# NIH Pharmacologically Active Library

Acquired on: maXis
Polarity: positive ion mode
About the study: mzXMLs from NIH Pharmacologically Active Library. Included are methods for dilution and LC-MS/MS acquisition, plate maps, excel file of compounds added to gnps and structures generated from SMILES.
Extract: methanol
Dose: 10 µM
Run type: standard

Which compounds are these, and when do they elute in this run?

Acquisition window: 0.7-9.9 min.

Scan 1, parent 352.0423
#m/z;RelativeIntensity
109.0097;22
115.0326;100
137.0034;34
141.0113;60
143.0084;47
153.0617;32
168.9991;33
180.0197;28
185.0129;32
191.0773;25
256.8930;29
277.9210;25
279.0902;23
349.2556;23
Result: Peaks explained: 143.0084 C4H3N2O4+, 141.0113 C5H5N2OS+, 115.0326 C4H7N2S+. [M+H]+ of C14H13N3O4S2: Meloxicam, Cc1cnc(NC(=O)C2=C(O)c3ccccc3S(=O)(=O)N2C)s1, or an isomer much like it. Estimated probability 1.00. Retention 4.6 min.
Chance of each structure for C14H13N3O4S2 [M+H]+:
Meloxicam, Cc1cnc(NC(=O)C2=C(O)c3ccccc3S(=O)(=O)N2C)s1 0.56
not listed 0.44

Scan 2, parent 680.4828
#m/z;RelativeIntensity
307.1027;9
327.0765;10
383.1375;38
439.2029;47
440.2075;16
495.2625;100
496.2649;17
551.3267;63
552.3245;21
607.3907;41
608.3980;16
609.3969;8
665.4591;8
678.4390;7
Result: Fragments: 551.3267 C34H48O4P+, 495.2625 C30H40O4P+. The ion is C42H67NO4P+. Estimated probability 0.94. Retention 7.9 min.

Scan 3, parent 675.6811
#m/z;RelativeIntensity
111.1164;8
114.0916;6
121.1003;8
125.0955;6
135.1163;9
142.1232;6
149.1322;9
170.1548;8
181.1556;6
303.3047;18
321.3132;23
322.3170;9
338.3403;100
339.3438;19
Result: Assigned ions: 338.3403 C22H44NO+, 321.3132 C22H41O+, 303.3047 C22H39+, 170.1548 C10H20NO+, 149.1322 C11H17+, 135.1163 C10H15+. The ion is C44H87N2O2+. Estimated probability 0.99. Retention 8.2 min.

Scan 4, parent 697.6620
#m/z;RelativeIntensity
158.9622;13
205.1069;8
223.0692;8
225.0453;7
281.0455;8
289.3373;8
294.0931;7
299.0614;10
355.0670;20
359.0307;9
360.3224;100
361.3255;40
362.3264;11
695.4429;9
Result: The ion is C44H86N2NaO2+. This ion alone may not settle the call. Estimated probability 0.92. Retention 8.3 min.

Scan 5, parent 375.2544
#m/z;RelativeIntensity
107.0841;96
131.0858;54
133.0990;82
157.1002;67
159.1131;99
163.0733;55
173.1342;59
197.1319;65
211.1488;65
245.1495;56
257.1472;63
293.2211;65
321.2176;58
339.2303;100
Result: Fragment formulas: 339.2303 C23H31O2+, 211.1488 C16H19+, 197.1319 C15H17+, 157.1002 C12H13+, 133.0990 C10H13+, 107.0841 C8H11+. The ion is C23H35O4+. Estimated probability 0.97. Retention 4.4 min.

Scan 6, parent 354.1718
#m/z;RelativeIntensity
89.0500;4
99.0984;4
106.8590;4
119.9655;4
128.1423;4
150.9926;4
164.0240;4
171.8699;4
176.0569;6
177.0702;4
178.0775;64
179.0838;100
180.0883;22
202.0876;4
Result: Fragment formulas: 179.0838 C14H11+, 177.0702 C14H9+. The ion is C21H24NO4+. Estimated probability 1.00. Retention 5.5 min.
